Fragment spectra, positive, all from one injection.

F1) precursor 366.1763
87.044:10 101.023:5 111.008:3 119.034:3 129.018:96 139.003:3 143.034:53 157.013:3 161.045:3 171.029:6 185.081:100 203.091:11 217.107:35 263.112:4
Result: C15H28NO9+; most likely C15H24O9 as [M+NH4]+. No structure assigned. (p = 0.97). Elutes at 407 s.
Assigned peaks: 87.044 C4H7O2+ | 101.023 C4H5O3+ | 129.018 C5H5O4+ | 143.034 C6H7O4+ | 171.029 C7H7O5+ | 185.081 C9H13O4+ | 203.091 C9H15O5+ | 217.107 C10H17O5+

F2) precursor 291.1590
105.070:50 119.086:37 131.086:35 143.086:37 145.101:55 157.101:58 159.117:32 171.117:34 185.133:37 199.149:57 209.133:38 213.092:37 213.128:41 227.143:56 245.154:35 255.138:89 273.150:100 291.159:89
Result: Composition C17H23O4+; not identified further. (p = 1.00). Elutes at 407 s.
Assigned peaks: 105.070 C8H9+ | 119.086 C9H11+ | 143.086 C11H11+ | 157.101 C12H13+ | 159.117 C12H15+ | 171.117 C13H15+ | 185.133 C14H17+ | 199.149 C15H19+ loss of C2H4O4 | 209.133 C16H17+ loss of CH6O4 | 213.092 C14H13O2+ loss of C3H10O2 | 213.128 C15H17O+ loss of C2H6O3 | 227.143 C16H19O+ loss of CH2O2 + H2O | 245.154 C16H21O2+ loss of CH2O2 | 255.138 C17H19O2+ loss of 2 H2O | 273.150 C17H21O3+ loss of H2O | 291.159 C17H23O4+ precursor

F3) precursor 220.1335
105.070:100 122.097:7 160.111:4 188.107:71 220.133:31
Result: C13H18NO2+; most likely C13H17NO2 as [M+H]+. No structure assigned. (p = 0.75). Elutes at 408 s.
Assigned peaks: 105.070 C8H9+ | 122.097 C8H12N+ loss of C5H6O2 | 188.107 C12H14NO+ loss of CH4O | 220.133 C13H18NO2+ precursor

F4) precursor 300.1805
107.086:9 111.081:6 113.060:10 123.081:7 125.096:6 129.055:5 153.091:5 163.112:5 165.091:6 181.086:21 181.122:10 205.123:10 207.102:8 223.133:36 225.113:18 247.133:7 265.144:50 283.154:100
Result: C15H26NO5+; most likely C15H22O5 as [M+NH4]+. No structure assigned. (p = 0.99). Elutes at 409 s.
Assigned peaks: 107.086 C8H11+ | 111.081 C7H11O+ | 113.060 C6H9O2+ | 123.081 C8H11O+ | 125.096 C8H13O+ | 129.055 C6H9O3+ | 153.091 C9H13O2+ | 163.112 C11H15O+ | 165.091 C10H13O2+ | 181.086 C10H13O3+ | 181.122 C11H17O2+ | 205.123 C13H17O2+ loss of C2H9NO3 | 207.102 C12H15O3+ loss of C3H11NO2 | 223.133 C13H19O3+ loss of C2H7NO2 | 225.113 C12H17O4+ loss of C3H9NO | 247.133 C15H19O3+ loss of 2 H2O + NH3 | 265.144 C15H21O4+ loss of H2O + NH3 | 283.154 C15H23O5+ loss of NH3

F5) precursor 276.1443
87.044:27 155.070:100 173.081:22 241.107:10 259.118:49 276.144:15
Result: Composition C12H22NO6+; not identified further. (p = 1.00). Elutes at 410 s.
Assigned peaks: 87.044 C4H7O2+ | 155.070 C8H11O3+ | 173.081 C8H13O4+ | 241.107 C12H17O5+ loss of H2O + NH3 | 259.118 C12H19O6+ loss of NH3 | 276.144 C12H22NO6+ precursor

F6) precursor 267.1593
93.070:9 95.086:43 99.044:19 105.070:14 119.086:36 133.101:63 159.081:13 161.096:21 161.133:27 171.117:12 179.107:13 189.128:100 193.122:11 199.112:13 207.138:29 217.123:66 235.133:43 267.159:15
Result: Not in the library, but it fragments like a known compound (CC1C(=O)OC2C1CCC1(C)C(=O)C(=O)C(O)C(C)C21) offset by -13.9793 = +H2 -O. Formula C15H22O4, [M+H]+. The scaffold is a hypothesis. Elutes at 411 s.
Assigned peaks: 93.070 C7H9+ | 95.086 C7H11+ | 105.070 C8H9+ | 119.086 C9H11+ | 133.101 C10H13+ | 161.096 C11H13O+ | 161.133 C12H17+ | 171.117 C13H15+ loss of C2H8O4 | 189.128 C13H17O+ loss of C2H6O3 | 199.112 C14H15O+ loss of CH8O3 | 207.138 C13H19O2+ loss of C2H4O2 | 217.123 C14H17O2+ loss of CH6O2 | 235.133 C14H19O3+ loss of CH4O | 267.159 C15H23O4+ precursor

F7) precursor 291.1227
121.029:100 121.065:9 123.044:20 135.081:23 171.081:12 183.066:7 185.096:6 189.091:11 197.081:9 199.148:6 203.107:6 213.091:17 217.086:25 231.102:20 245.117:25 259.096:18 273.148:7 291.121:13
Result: C16H19O5+; most likely C16H18O5 as [M+H]+. No structure assigned. (p = 0.85). Elutes at 411 s.
Assigned peaks: 121.029 C7H5O2+ | 121.065 C8H9O+ | 123.044 C7H7O2+ | 135.081 C9H11O+ | 171.081 C12H11O+ | 183.066 C9H11O4+ | 185.096 C13H13O+ | 189.091 C12H13O2+ | 197.081 C10H13O4+ loss of C6H6O | 203.107 C13H15O2+ loss of C3H4O3 | 213.091 C14H13O2+ loss of C2H6O3 | 217.086 C13H13O3+ loss of C3H6O2 | 231.102 C14H15O3+ loss of C2H4O2 | 245.117 C15H17O3+ loss of CH2O2 | 259.096 C15H15O4+ loss of CH4O | 291.121 C16H19O5+ precursor

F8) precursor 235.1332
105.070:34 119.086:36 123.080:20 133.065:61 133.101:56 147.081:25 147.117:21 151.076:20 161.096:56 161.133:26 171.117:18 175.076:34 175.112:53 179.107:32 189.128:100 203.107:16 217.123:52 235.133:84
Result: Composition C14H19O3+; not identified further. (p = 1.00). Elutes at 412 s.
Assigned peaks: 105.070 C8H9+ | 119.086 C9H11+ | 123.080 C8H11O+ | 133.065 C9H9O+ | 133.101 C10H13+ | 147.081 C10H11O+ loss of C4H8O2 | 147.117 C11H15+ loss of C3H4O3 | 151.076 C9H11O2+ loss of C5H8O | 161.096 C11H13O+ loss of C3H6O2 | 161.133 C12H17+ loss of C2H2O3 | 171.117 C13H15+ loss of CH2O2 + H2O | 175.076 C11H11O2+ loss of C3H8O | 175.112 C12H15O+ loss of C2H4O2 | 179.107 C11H15O2+ loss of C3H4O | 189.128 C13H17O+ loss of CH2O2 | 203.107 C13H15O2+ loss of CH4O | 217.123 C14H17O2+ loss of H2O | 235.133 C14H19O3+ precursor

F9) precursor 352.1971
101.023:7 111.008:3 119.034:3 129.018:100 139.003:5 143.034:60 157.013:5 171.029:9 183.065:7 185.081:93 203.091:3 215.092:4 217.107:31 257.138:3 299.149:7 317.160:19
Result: C15H30NO8+; most likely C15H26O8 as [M+NH4]+. No structure assigned. (p = 1.00). Elutes at 413 s.
Assigned peaks: 101.023 C4H5O3+ | 129.018 C5H5O4+ | 143.034 C6H7O4+ | 157.013 C6H5O5+ | 171.029 C7H7O5+ | 183.065 C9H11O4+ | 185.081 C9H13O4+ | 217.107 C10H17O5+ | 299.149 C15H23O6+ loss of 2 H2O + NH3 | 317.160 C15H25O7+ loss of H2O + NH3

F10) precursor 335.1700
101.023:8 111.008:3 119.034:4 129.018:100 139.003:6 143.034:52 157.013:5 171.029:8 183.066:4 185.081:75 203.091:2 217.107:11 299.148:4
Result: C15H27O8+; most likely C15H26O8 as [M+H]+. No structure assigned. (p = 0.98). Elutes at 414 s.
Assigned peaks: 101.023 C4H5O3+ | 119.034 C4H7O4+ | 129.018 C5H5O4+ | 143.034 C6H7O4+ | 157.013 C6H5O5+ | 171.029 C7H7O5+ | 183.066 C9H11O4+ | 185.081 C9H13O4+ | 217.107 C10H17O5+

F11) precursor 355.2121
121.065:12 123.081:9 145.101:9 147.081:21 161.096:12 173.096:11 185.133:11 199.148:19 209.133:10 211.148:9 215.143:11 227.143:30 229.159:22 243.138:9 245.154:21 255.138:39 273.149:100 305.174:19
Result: C19H31O6+; most likely C19H30O6 as [M+H]+. No structure assigned. (p = 0.97). Elutes at 414 s.
Assigned peaks: 121.065 C8H9O+ | 123.081 C8H11O+ | 147.081 C10H11O+ | 161.096 C11H13O+ | 173.096 C12H13O+ | 185.133 C14H17+ | 209.133 C16H17+ | 211.148 C16H19+ | 227.143 C16H19O+ | 229.159 C16H21O+ | 243.138 C16H19O2+ | 245.154 C16H21O2+ | 255.138 C17H19O2+ | 273.149 C17H21O3+ loss of C2H10O3 | 305.174 C18H25O4+ loss of CH6O2

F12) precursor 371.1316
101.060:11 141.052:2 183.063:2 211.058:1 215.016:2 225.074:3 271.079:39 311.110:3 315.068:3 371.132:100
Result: C15H24NaO9+; most likely C15H24O9 as [M+Na]+. No structure assigned. (p = 0.99). Elutes at 414 s.
Assigned peaks: 101.060 C5H9O2+ | 141.052 C5H10NaO3+ | 183.063 C7H12NaO4+ | 215.016 C6H8NaO7+ | 225.074 C9H14NaO5+ | 271.079 C10H16NaO7+ | 311.110 C13H20NaO7+ loss of C2H4O2 | 315.068 C11H16NaO9+ loss of C4H8 | 371.132 C15H24NaO9+ precursor

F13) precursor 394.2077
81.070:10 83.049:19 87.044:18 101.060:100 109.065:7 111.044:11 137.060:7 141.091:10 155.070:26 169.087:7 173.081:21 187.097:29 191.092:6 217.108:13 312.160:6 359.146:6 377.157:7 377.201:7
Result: C17H32NO9+; most likely C17H28O9 as [M+NH4]+. No structure assigned. (p = 0.97). Elutes at 415 s.
Assigned peaks: 81.070 C6H9+ | 83.049 C5H7O+ | 87.044 C4H7O2+ | 101.060 C5H9O2+ | 109.065 C7H9O+ | 111.044 C6H7O2+ | 137.060 C8H9O2+ | 141.091 C8H13O2+ | 155.070 C8H11O3+ | 173.081 C8H13O4+ | 187.097 C9H15O4+ | 191.092 C8H15O5+ | 217.108 C10H17O5+

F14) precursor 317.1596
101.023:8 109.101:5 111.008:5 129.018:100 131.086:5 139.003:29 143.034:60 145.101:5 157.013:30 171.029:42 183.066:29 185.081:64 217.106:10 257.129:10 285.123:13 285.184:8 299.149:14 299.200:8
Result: Composition C15H25O7+; not identified further. Class: Carboxylic acids and derivatives. (p = 0.97). Elutes at 418 s.
Assigned peaks: 101.023 C4H5O3+ | 109.101 C8H13+ | 111.008 C5H3O3+ | 129.018 C5H5O4+ | 143.034 C6H7O4+ | 157.013 C6H5O5+ | 171.029 C7H7O5+ | 183.066 C9H11O4+ | 185.081 C9H13O4+ | 217.106 C10H17O5+ | 299.149 C15H23O6+ loss of H2O

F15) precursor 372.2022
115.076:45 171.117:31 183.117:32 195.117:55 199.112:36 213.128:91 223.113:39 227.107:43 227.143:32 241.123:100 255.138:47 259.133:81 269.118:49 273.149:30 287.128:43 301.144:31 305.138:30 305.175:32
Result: Composition C18H30NO7+; not identified further. (p = 0.99). Elutes at 419 s.
Assigned peaks: 115.076 C6H11O2+ | 171.117 C13H15+ | 183.117 C14H15+ | 195.117 C15H15+ | 199.112 C14H15O+ | 213.128 C15H17O+ | 223.113 C16H15O+ | 227.107 C15H15O2+ | 227.143 C16H19O+ | 241.123 C16H17O2+ | 255.138 C17H19O2+ | 259.133 C16H19O3+ | 269.118 C17H17O3+ | 273.149 C17H21O3+ loss of CH9NO4 | 287.128 C17H19O4+ loss of CH11NO3 | 301.144 C18H21O4+ loss of H9NO3 | 305.138 C17H21O5+ loss of CH9NO2

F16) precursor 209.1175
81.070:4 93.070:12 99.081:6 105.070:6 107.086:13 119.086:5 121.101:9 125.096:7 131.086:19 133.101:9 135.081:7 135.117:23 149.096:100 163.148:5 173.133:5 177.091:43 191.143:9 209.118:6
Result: Composition C12H17O3+; not identified further. (p = 1.00). Elutes at 420 s.
Assigned peaks: 81.070 C6H9+ | 93.070 C7H9+ | 99.081 C6H11O+ | 105.070 C8H9+ | 107.086 C8H11+ | 119.086 C9H11+ loss of C3H6O3 | 121.101 C9H13+ loss of C3H4O3 | 125.096 C8H13O+ loss of C4H4O2 | 133.101 C10H13+ loss of C2H4O3 | 135.081 C9H11O+ loss of C3H6O2 | 135.117 C10H15+ loss of C2H2O3 | 149.096 C10H13O+ loss of C2H4O2 | 177.091 C11H13O2+ loss of CH4O | 209.118 C12H17O3+ precursor

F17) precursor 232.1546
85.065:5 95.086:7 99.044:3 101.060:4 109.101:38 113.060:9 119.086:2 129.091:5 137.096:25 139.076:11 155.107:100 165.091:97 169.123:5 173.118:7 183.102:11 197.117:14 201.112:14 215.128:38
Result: Composition C11H22NO4+; not identified further. (p = 1.00). Elutes at 420 s.
Assigned peaks: 85.065 C5H9O+ | 95.086 C7H11+ | 109.101 C8H13+ | 113.060 C6H9O2+ | 129.091 C7H13O2+ | 137.096 C9H13O+ loss of C2H9NO3 | 139.076 C8H11O2+ loss of C3H11NO2 | 155.107 C9H15O2+ loss of C2H7NO2 | 165.091 C10H13O2+ loss of CH9NO2 | 169.123 C10H17O2+ loss of CH5NO2 | 173.118 C9H17O3+ loss of C2H5NO | 183.102 C10H15O3+ loss of CH7NO | 197.117 C11H17O3+ loss of H2O + NH3 | 201.112 C10H17O4+ loss of CH5N | 215.128 C11H19O4+ loss of NH3

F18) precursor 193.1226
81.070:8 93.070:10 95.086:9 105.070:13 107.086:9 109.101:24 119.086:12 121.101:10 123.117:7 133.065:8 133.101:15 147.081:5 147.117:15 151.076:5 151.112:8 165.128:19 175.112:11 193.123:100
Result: Composition C12H17O2+; not identified further. (p = 1.00). Elutes at 420 s.
Assigned peaks: 81.070 C6H9+ | 93.070 C7H9+ | 95.086 C7H11+ loss of C5H6O2 | 105.070 C8H9+ loss of C4H8O2 | 107.086 C8H11+ loss of C4H6O2 | 109.101 C8H13+ loss of C4H4O2 | 119.086 C9H11+ loss of C3H6O2 | 121.101 C9H13+ loss of C3H4O2 | 123.117 C9H15+ loss of C3H2O2 | 133.065 C9H9O+ loss of C3H8O | 133.101 C10H13+ loss of C2H4O2 | 147.081 C10H11O+ loss of C2H6O | 147.117 C11H15+ loss of CH2O2 | 151.076 C9H11O2+ loss of C3H6 | 151.112 C10H15O+ loss of C2H2O | 165.128 C11H17O+ loss of CO | 175.112 C12H15O+ loss of H2O | 193.123 C12H17O2+ precursor

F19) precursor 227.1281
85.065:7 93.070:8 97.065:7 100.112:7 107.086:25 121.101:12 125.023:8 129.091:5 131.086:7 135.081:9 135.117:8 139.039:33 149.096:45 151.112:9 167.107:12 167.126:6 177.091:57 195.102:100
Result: Composition C12H19O4+; not identified further. (p = 1.00). Elutes at 420 s.
Assigned peaks: 85.065 C5H9O+ | 93.070 C7H9+ | 97.065 C6H9O+ | 107.086 C8H11+ | 121.101 C9H13+ | 125.023 C6H5O3+ | 129.091 C7H13O2+ loss of C5H6O2 | 135.081 C9H11O+ loss of C3H8O3 | 135.117 C10H15+ loss of C2H4O4 | 139.039 C7H7O3+ loss of C5H12O | 149.096 C10H13O+ loss of C2H6O3 | 151.112 C10H15O+ loss of C2H4O3 | 167.107 C10H15O2+ loss of C2H4O2 | 177.091 C11H13O2+ loss of CH6O2 | 195.102 C11H15O3+ loss of CH4O

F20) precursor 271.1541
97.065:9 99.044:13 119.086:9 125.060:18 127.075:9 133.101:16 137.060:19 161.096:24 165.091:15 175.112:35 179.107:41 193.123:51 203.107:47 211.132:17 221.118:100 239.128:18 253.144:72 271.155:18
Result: Composition C14H23O5+; not identified further. (p = 1.00). Elutes at 421 s.
Assigned peaks: 97.065 C6H9O+ | 99.044 C5H7O2+ | 119.086 C9H11+ | 125.060 C7H9O2+ | 127.075 C7H11O2+ | 133.101 C10H13+ | 137.060 C8H9O2+ | 161.096 C11H13O+ | 165.091 C10H13O2+ | 175.112 C12H15O+ loss of C2H8O4 | 179.107 C11H15O2+ loss of C3H8O3 | 193.123 C12H17O2+ loss of C2H6O3 | 203.107 C13H15O2+ loss of CH8O3 | 221.118 C13H17O3+ loss of CH6O2 | 239.128 C13H19O4+ loss of CH4O | 253.144 C14H21O4+ loss of H2O | 271.155 C14H23O5+ precursor

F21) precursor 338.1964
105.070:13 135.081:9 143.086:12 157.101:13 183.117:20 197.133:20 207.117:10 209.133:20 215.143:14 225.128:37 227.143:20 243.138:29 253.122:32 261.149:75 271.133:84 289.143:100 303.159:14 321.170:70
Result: C18H28NO5+; most likely C18H24O5 as [M+NH4]+. No structure assigned. (p = 0.97). Elutes at 423 s.
Assigned peaks: 105.070 C8H9+ | 135.081 C9H11O+ | 143.086 C11H11+ | 157.101 C12H13+ | 183.117 C14H15+ | 197.133 C15H17+ | 207.117 C16H15+ | 209.133 C16H17+ | 215.143 C15H19O+ | 225.128 C16H17O+ | 227.143 C16H19O+ | 243.138 C16H19O2+ loss of C2H9NO3 | 253.122 C17H17O2+ loss of CH11NO3 | 261.149 C16H21O3+ loss of C2H7NO2 | 271.133 C17H19O3+ loss of CH9NO2 | 289.143 C17H21O4+ loss of CH7NO | 303.159 C18H23O4+ loss of H2O + NH3 | 321.170 C18H25O5+ loss of NH3

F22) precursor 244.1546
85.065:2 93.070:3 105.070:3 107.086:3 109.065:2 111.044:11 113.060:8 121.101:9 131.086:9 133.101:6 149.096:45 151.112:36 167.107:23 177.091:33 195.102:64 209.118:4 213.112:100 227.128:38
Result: Composition C12H22NO4+; not identified further. (p = 1.00). Elutes at 424 s.
Assigned peaks: 111.044 C6H7O2+ | 113.060 C6H9O2+ | 121.101 C9H13+ | 133.101 C10H13+ | 149.096 C10H13O+ loss of C2H9NO3 | 151.112 C10H15O+ loss of C2H7NO3 | 167.107 C10H15O2+ loss of C2H7NO2 | 177.091 C11H13O2+ loss of CH9NO2 | 195.102 C11H15O3+ loss of CH7NO | 213.112 C11H17O4+ loss of CH5N | 227.128 C12H19O4+ loss of NH3

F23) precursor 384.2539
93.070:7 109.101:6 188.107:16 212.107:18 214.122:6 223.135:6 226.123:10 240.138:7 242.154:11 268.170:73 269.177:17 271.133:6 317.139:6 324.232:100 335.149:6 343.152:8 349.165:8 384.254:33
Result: Composition C24H34NO3+; not identified further. (p = 0.99). Elutes at 425 s.
Assigned peaks: 93.070 C7H9+ | 109.101 C8H13+ | 188.107 C12H14NO+ | 212.107 C14H14NO+ | 214.122 C14H16NO+ | 226.123 C15H16NO+ | 240.138 C16H18NO+ | 242.154 C16H20NO+ | 268.170 C18H22NO+ | 269.177 C18H23NO+• | 271.133 C17H19O3+ | 324.232 C22H30NO+ loss of C2H4O2 | 384.254 C24H34NO3+ precursor

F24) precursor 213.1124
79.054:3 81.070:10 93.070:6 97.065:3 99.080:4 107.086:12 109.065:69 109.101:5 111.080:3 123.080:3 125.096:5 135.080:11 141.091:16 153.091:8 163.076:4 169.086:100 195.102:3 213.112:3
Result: Composition C11H17O4+; not identified further. (p = 1.00). Elutes at 426 s.
Assigned peaks: 81.070 C6H9+ | 93.070 C7H9+ | 99.080 C6H11O+ | 107.086 C8H11+ | 109.065 C7H9O+ | 109.101 C8H13+ | 125.096 C8H13O+ loss of C3H4O3 | 135.080 C9H11O+ loss of C2H6O3 | 141.091 C8H13O2+ loss of C3H4O2 | 153.091 C9H13O2+ loss of C2H4O2 | 169.086 C9H13O3+ loss of C2H4O | 213.112 C11H17O4+ precursor

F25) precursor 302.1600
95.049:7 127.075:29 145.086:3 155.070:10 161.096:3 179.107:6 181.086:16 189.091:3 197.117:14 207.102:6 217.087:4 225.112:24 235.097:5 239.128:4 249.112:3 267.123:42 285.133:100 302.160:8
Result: C14H24NO6+; most likely C14H20O6 as [M+NH4]+. No structure assigned. (p = 1.00). Elutes at 426 s.
Assigned peaks: 95.049 C6H7O+ | 127.075 C7H11O2+ | 155.070 C8H11O3+ | 179.107 C11H15O2+ | 181.086 C10H13O3+ | 197.117 C11H17O3+ | 207.102 C12H15O3+ loss of C2H9NO3 | 225.112 C12H17O4+ loss of C2H7NO2 | 235.097 C13H15O4+ loss of CH9NO2 | 239.128 C13H19O4+ loss of CH5NO2 | 267.123 C14H19O5+ loss of H2O + NH3 | 285.133 C14H21O6+ loss of NH3 | 302.160 C14H24NO6+ precursor

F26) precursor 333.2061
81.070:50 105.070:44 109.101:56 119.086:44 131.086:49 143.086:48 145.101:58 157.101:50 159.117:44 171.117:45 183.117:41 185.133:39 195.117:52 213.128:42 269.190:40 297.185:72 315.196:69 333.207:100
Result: Composition C20H29O4+; not identified further. (p = 0.99). Elutes at 427 s.
Assigned peaks: 81.070 C6H9+ | 105.070 C8H9+ | 109.101 C8H13+ | 119.086 C9H11+ | 143.086 C11H11+ | 157.101 C12H13+ | 159.117 C12H15+ | 171.117 C13H15+ | 183.117 C14H15+ | 185.133 C14H17+ | 213.128 C15H17O+ | 269.190 C19H25O+ loss of CH2O2 + H2O | 297.185 C20H25O2+ loss of 2 H2O | 315.196 C20H27O3+ loss of H2O | 333.207 C20H29O4+ precursor

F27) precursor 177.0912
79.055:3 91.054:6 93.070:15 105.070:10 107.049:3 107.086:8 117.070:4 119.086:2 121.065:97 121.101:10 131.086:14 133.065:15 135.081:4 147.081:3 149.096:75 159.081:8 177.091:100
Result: Composition C11H13O2+; not identified further. (p = 1.00) Possibly an in-source product of F22. Elutes at 427 s.
Assigned peaks: 91.054 C7H7+ loss of C4H6O2 | 93.070 C7H9+ loss of C4H4O2 | 105.070 C8H9+ loss of C3H4O2 | 107.086 C8H11+ loss of C3H2O2 | 121.065 C8H9O+ loss of C3H4O | 121.101 C9H13+ loss of C2O2 | 133.065 C9H9O+ loss of C2H4O | 149.096 C10H13O+ loss of CO | 159.081 C11H11O+ loss of H2O | 177.091 C11H13O2+ precursor

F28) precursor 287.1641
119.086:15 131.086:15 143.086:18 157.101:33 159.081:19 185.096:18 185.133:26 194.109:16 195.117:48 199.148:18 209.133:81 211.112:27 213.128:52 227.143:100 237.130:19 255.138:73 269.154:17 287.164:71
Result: Composition C18H23O3+; not identified further. (p = 1.00). Elutes at 428 s.
Assigned peaks: 119.086 C9H11+ | 143.086 C11H11+ | 157.101 C12H13+ | 159.081 C11H11O+ | 185.096 C13H13O+ | 185.133 C14H17+ | 194.109 C15H14+• | 195.117 C15H15+ loss of C3H8O3 | 199.148 C15H19+ loss of C3H4O3 | 209.133 C16H17+ loss of C2H6O3 | 211.112 C15H15O+ loss of C3H8O2 | 213.128 C15H17O+ loss of C3H6O2 | 227.143 C16H19O+ loss of C2H4O2 | 255.138 C17H19O2+ loss of CH4O | 269.154 C18H21O2+ loss of H2O | 287.164 C18H23O3+ precursor

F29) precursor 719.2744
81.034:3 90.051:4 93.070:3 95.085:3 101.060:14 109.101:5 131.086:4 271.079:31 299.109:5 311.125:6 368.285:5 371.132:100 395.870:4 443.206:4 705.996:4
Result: C30H48NaO18+; most likely C15H24O9 as [2M+Na]+. No structure assigned. Class: Carboxylic acids and derivatives. Another ion of the same compound would help confirm this. (p = 0.91). Elutes at 428 s.
Assigned peaks: 101.060 C5H9O2+ | 109.101 C8H13+ | 271.079 C10H16NaO7+ | 311.125 C17H20NaO4+ | 371.132 C15H24NaO9+ | 443.206 C23H32NaO7+

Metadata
Source given for the study: environmental samples
Instrument: Q Exactive
Preparation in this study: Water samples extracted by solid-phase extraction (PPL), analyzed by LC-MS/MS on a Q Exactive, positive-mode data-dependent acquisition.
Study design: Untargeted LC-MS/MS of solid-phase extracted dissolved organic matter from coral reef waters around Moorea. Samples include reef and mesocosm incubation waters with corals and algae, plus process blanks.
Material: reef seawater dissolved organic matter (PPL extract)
Setting: coral reef, Moorea
Extract: solid-phase extraction (PPL)
Dataset: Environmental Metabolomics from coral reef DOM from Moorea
